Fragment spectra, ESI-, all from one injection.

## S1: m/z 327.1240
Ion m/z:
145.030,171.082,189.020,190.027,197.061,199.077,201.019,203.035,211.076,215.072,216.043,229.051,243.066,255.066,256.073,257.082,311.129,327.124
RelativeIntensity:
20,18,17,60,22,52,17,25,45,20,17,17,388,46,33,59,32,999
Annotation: Likely formula C19H20O5 ([M-H]-, ion C19H19O5-). Confidence 0.94. Energy setting: 27.5.
Peak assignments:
- 145.030 = C9H5O2-
- 171.082 = C12H11O-
- 190.027 = C10H6O4-•
- 197.061 = C13H9O2-
- 199.077 = C13H11O2-
- 203.035 = C11H7O4-
- 211.076 = C14H11O2-
- 215.072 = C13H11O3-
- 229.051 = C13H9O4- loss of C6H10O
- 243.066 = C14H11O4- loss of C5H8O
- 255.066 = C15H11O4- loss of C4H8O
- 257.082 = C15H13O4- loss of C4H6O
- 327.124 = C19H19O5- (precursor)

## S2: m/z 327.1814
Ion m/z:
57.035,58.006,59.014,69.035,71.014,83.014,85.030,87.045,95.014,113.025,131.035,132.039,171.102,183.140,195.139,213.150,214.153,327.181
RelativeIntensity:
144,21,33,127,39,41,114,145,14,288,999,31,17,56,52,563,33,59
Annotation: Ion formula probably C17H27O6-. Confidence 0.87. Energy setting: 27.5.
Peak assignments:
- 57.035 = C3H5O-
- 69.035 = C4H5O-
- 83.014 = C4H3O2-
- 85.030 = C4H5O2-
- 87.045 = C4H7O2-
- 113.025 = C5H5O3-
- 131.035 = C5H7O4-
- 183.140 = C11H19O2-
- 195.139 = C12H19O2-
- 213.150 = C12H21O3-
- 327.181 = C17H27O6- (precursor)

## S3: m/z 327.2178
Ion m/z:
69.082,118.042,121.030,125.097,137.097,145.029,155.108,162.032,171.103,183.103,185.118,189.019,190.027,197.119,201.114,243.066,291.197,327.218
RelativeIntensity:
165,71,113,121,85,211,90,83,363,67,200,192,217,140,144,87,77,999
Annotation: Likely formula C18H32O5 ([M-H]-, ion C18H31O5-). Confidence 0.99. Energy setting: 27.5.
Chance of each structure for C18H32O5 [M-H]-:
- CCCCCC(O)C1C=CC(CCCCCCCC(=O)O)OO1 (0.08)
- CCCCCC1OC1C1OC1C(O)CCCCCCCC(=O)O (in silico) (0.05)
- none of these (0.87)
Peak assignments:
- 118.042 = C8H6O-•
- 121.030 = C7H5O2-
- 125.097 = C8H13O-
- 137.097 = C9H13O-
- 145.029 = C9H5O2-
- 155.108 = C9H15O2-
- 171.103 = C9H15O3-
- 183.103 = C10H15O3-
- 185.118 = C10H17O3-
- 197.119 = C11H17O3-
- 201.114 = C10H17O4-
- 291.197 = C18H27O3- loss of 2 H2O
- 327.218 = C18H31O5- (precursor)

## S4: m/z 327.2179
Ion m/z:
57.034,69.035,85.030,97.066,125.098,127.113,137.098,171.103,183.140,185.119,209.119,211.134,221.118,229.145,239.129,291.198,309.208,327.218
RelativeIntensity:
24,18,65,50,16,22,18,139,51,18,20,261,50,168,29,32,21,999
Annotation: FA 18:2;O3, C18H32O5, [M-H]- (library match). Only the carbons, unsaturation and extra oxygens of the chain are known. Compound class: fatty acid. Energy setting: 27.5.
Peak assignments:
- 57.034 = C3H5O-
- 85.030 = C4H5O2-
- 97.066 = C6H9O-
- 127.113 = C8H15O-
- 171.103 = C9H15O3-
- 183.140 = C11H19O2-
- 185.119 = C10H17O3-
- 209.119 = C12H17O3-
- 211.134 = C12H19O3-
- 229.145 = C12H21O4- loss of C6H10O
- 239.129 = C13H19O4- loss of C5H12O
- 291.198 = C18H27O3- loss of 2 H2O
- 309.208 = C18H29O4- loss of H2O
- 327.218 = C18H31O5- (precursor)

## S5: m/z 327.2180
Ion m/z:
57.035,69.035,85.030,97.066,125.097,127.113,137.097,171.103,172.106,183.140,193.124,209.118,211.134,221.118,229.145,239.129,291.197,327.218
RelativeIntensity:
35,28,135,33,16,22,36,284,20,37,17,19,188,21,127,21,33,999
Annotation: [M-H]- of C18H32O5. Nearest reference: FA 18:2;O3; the fit is partial. The places of the oxygens and of any double bond are not determined. (fatty acid). Energy setting: 27.5.
Peak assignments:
- 57.035 = C3H5O-
- 85.030 = C4H5O2-
- 97.066 = C6H9O-
- 127.113 = C8H15O-
- 171.103 = C9H15O3-
- 183.140 = C11H19O2-
- 193.124 = C12H17O2-
- 209.118 = C12H17O3-
- 211.134 = C12H19O3-
- 229.145 = C12H21O4- loss of C6H10O
- 239.129 = C13H19O4- loss of C5H12O
- 291.197 = C18H27O3- loss of 2 H2O
- 327.218 = C18H31O5- (precursor)

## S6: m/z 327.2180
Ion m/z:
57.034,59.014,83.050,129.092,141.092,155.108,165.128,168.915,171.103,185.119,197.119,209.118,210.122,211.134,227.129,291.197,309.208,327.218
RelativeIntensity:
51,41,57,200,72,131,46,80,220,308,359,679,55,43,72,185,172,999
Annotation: Likely formula C18H32O5 ([M-H]-, ion C18H31O5-). Confidence 0.98. Energy setting: 27.5.
Peak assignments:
- 57.034 = C3H5O-
- 59.014 = C2H3O2-
- 83.050 = C5H7O-
- 129.092 = C7H13O2-
- 141.092 = C8H13O2-
- 155.108 = C9H15O2-
- 165.128 = C11H17O-
- 171.103 = C9H15O3-
- 185.119 = C10H17O3-
- 197.119 = C11H17O3-
- 209.118 = C12H17O3-
- 211.134 = C12H19O3-
- 227.129 = C12H19O4-
- 291.197 = C18H27O3- loss of 2 H2O
- 309.208 = C18H29O4- loss of H2O
- 327.218 = C18H31O5- (precursor)

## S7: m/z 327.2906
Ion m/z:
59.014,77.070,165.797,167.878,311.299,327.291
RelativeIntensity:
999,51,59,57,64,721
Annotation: The ion is C20H39O3-. Confidence 0.96. Energy setting: 27.5.
Peak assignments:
- 59.014 = C2H3O2-
- 327.291 = C20H39O3- (precursor)

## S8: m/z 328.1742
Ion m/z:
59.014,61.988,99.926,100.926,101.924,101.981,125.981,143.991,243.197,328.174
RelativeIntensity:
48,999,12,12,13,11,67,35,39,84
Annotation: Unassigned. Energy setting: 27.5.

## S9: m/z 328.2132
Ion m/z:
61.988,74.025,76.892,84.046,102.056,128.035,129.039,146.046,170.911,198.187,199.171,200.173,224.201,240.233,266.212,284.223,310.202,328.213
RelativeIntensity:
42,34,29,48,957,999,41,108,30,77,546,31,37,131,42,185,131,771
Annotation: The ion is C17H30NO5-. Likely class: Carboxylic acids and derivatives. Confidence 1.00. Energy setting: 27.5.
Peak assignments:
- 84.046 = C4H6NO-
- 102.056 = C4H8NO2-
- 128.035 = C5H6NO3-
- 146.046 = C5H8NO4-
- 198.187 = C12H24NO-
- 199.171 = C12H23O2-
- 240.233 = C15H30NO- loss of C2O4
- 266.212 = C16H28NO2- loss of CH2O3
- 284.223 = C16H30NO3- loss of CO2
- 310.202 = C17H28NO4- loss of H2O
- 328.213 = C17H30NO5- (precursor)

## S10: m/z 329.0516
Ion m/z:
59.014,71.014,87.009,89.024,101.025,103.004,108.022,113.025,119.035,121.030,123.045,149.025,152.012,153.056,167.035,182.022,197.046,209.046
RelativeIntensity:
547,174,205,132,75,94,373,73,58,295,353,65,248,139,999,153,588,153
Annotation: Likely formula C13H14O10 ([M-H]-, ion C13H13O10-). Confidence 0.94. Energy setting: 27.5.
Peak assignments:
- 59.014 = C2H3O2-
- 71.014 = C3H3O2-
- 87.009 = C3H3O3-
- 89.024 = C3H5O3-
- 101.025 = C4H5O3-
- 103.004 = C3H3O4-
- 108.022 = C6H4O2-•
- 113.025 = C5H5O3-
- 119.035 = C4H7O4-
- 121.030 = C7H5O2-
- 123.045 = C7H7O2-
- 149.025 = C8H5O3-
- 152.012 = C7H4O4-•
- 153.056 = C8H9O3-
- 167.035 = C8H7O4-
- 182.022 = C8H6O5-•
- 197.046 = C9H9O5-
- 209.046 = C10H9O5-

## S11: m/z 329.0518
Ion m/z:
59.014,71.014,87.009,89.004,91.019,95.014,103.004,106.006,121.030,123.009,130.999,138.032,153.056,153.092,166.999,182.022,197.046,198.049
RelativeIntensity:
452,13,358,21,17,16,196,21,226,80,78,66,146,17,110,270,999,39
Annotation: Likely formula C13H14O10 ([M-H]-, ion C13H13O10-). Likely class: Benzene and substituted derivatives. Confidence 0.98. Energy setting: 27.5.
Peak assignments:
- 59.014 = C2H3O2-
- 87.009 = C3H3O3-
- 103.004 = C3H3O4-
- 121.030 = C7H5O2-
- 130.999 = C4H3O5-
- 153.056 = C8H9O3-
- 182.022 = C8H6O5-•
- 197.046 = C9H9O5-

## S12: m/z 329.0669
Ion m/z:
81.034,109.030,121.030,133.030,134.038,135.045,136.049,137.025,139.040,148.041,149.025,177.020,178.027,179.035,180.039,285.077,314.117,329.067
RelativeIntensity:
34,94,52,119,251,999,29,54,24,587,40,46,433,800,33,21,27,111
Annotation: Likely formula C17H14O7 ([M-H]-, ion C17H13O7-). Confidence 0.97. Energy setting: 27.5.
Peak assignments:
- 109.030 = C6H5O2-
- 121.030 = C7H5O2-
- 133.030 = C8H5O2-
- 134.038 = C8H6O2-•
- 135.045 = C8H7O2-
- 137.025 = C7H5O3-
- 149.025 = C8H5O3-
- 177.020 = C9H5O4-
- 178.027 = C9H6O4-•
- 179.035 = C9H7O4-
- 329.067 = C17H13O7- (precursor)

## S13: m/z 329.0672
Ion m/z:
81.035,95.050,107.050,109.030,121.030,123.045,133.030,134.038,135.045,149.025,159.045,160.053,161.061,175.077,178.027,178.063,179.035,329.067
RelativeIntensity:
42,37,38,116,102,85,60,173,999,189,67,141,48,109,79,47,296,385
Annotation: Likely formula C17H14O7 ([M-H]-, ion C17H13O7-). Confidence 0.95. Energy setting: 27.5.
Peak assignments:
- 81.035 = C5H5O-
- 109.030 = C6H5O2-
- 121.030 = C7H5O2-
- 123.045 = C7H7O2-
- 133.030 = C8H5O2-
- 134.038 = C8H6O2-•
- 135.045 = C8H7O2-
- 149.025 = C8H5O3-
- 159.045 = C10H7O2-
- 160.053 = C10H8O2-•
- 161.061 = C10H9O2-
- 179.035 = C9H7O4-
- 329.067 = C17H13O7- (precursor)

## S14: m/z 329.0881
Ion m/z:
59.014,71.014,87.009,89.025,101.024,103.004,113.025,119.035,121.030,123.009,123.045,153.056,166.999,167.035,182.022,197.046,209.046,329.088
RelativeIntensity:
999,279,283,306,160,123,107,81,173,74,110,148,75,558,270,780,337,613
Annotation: Likely formula C14H18O9 ([M-H]-, ion C14H17O9-). Confidence 0.96. Energy setting: 27.5.
Chance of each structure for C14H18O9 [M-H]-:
- COc1cc(C(=O)OCC2OC(O)C(O)C(O)C2O)ccc1O (0.32)
- none of these (0.68)
Peak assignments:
- 59.014 = C2H3O2-
- 71.014 = C3H3O2-
- 87.009 = C3H3O3-
- 89.025 = C3H5O3-
- 101.024 = C4H5O3-
- 103.004 = C3H3O4-
- 113.025 = C5H5O3-
- 119.035 = C4H7O4-
- 121.030 = C7H5O2-
- 123.045 = C7H7O2-
- 153.056 = C8H9O3-
- 167.035 = C8H7O4-
- 182.022 = C8H6O5-•
- 197.046 = C9H9O5-
- 209.046 = C10H9O5-
- 329.088 = C14H17O9- (precursor)

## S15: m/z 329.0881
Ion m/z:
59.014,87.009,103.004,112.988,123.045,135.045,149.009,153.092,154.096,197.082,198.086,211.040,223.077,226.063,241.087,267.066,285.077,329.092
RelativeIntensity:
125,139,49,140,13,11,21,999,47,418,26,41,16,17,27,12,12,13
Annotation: Likely formula C14H18O9 ([M-H]-, ion C14H17O9-). Confidence 0.99. Energy setting: 27.5.
Peak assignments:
- 59.014 = C2H3O2-
- 87.009 = C3H3O3-
- 103.004 = C3H3O4-
- 112.988 = C4HO4-
- 153.092 = C9H13O2-
- 197.082 = C10H13O4-
- 211.040 = C13H7O3-
- 329.092 = C14H17O9- (precursor)

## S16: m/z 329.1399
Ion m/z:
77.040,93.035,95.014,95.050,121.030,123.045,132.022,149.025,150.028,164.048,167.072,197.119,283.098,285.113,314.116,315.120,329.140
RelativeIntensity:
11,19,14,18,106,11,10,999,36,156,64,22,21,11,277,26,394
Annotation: Likely formula C19H22O5 ([M-H]-, ion C19H21O5-). Confidence 0.99. Energy setting: 27.5.
Peak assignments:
- 121.030 = C7H5O2-
- 149.025 = C8H5O3-
- 164.048 = C9H8O3-•
- 167.072 = C9H11O3-
- 314.116 = C18H18O5-•
- 329.140 = C19H21O5- (precursor)

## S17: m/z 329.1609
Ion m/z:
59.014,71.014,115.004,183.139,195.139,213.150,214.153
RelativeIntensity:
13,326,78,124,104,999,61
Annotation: Likely formula C16H26O7 ([M-H]-, ion C16H25O7-). Confidence 0.99. Energy setting: 27.5.
Peak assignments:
- 71.014 = C3H3O2-
- 115.004 = C4H3O4-
- 183.139 = C11H19O2-
- 195.139 = C12H19O2-
- 213.150 = C12H21O3-

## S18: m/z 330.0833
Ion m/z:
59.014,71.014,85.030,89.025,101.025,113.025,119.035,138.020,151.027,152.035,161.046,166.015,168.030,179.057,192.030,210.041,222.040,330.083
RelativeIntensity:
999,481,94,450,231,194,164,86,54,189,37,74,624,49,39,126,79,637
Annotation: Likely formula C13H17NO9 ([M-H]-, ion C13H16NO9-). Confidence 0.99. Energy setting: 27.5.
Chance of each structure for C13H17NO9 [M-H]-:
- O=[N+]([O-])c1ccc(O)c(COC2OC(CO)C(O)C(O)C2O)c1 (in silico) (0.15)
- none of these (0.85)
Peak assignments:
- 59.014 = C2H3O2-
- 71.014 = C3H3O2-
- 85.030 = C4H5O2-
- 89.025 = C3H5O3-
- 101.025 = C4H5O3-
- 113.025 = C5H5O3-
- 119.035 = C4H7O4-
- 138.020 = C6H4NO3-
- 152.035 = C7H6NO3-
- 166.015 = C7H4NO4-
- 168.030 = C7H6NO4-
- 179.057 = C6H11O6-
- 210.041 = C9H8NO5-
- 222.040 = C10H8NO5-
- 330.083 = C13H16NO9- (precursor)

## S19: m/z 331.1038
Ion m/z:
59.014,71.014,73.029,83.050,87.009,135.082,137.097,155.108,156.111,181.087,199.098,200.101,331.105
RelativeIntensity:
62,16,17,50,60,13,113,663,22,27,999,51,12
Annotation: Likely formula C14H20O9 ([M-H]-, ion C14H19O9-). Likely class: Carboxylic acids and derivatives. Confidence 0.96. Energy setting: 27.5.
Peak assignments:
- 59.014 = C2H3O2-
- 83.050 = C5H7O-
- 87.009 = C3H3O3-
- 137.097 = C9H13O-
- 155.108 = C9H15O2-
- 199.098 = C10H15O4-
- 331.105 = C14H19O9- (precursor)

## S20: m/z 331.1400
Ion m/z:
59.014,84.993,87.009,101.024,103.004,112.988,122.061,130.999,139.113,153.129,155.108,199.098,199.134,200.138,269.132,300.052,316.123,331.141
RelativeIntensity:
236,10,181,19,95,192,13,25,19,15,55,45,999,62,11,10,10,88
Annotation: The ion is C15H23O8-. Confidence 0.98. Energy setting: 27.5.
Peak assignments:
- 59.014 = C2H3O2-
- 87.009 = C3H3O3-
- 103.004 = C3H3O4-
- 112.988 = C4HO4-
- 155.108 = C9H15O2-
- 199.098 = C10H15O4-
- 199.134 = C11H19O3-
- 331.141 = C15H23O8- (precursor)

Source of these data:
Source given for the study: Clematis chinensis
Acquired on: Q Exactive
Project: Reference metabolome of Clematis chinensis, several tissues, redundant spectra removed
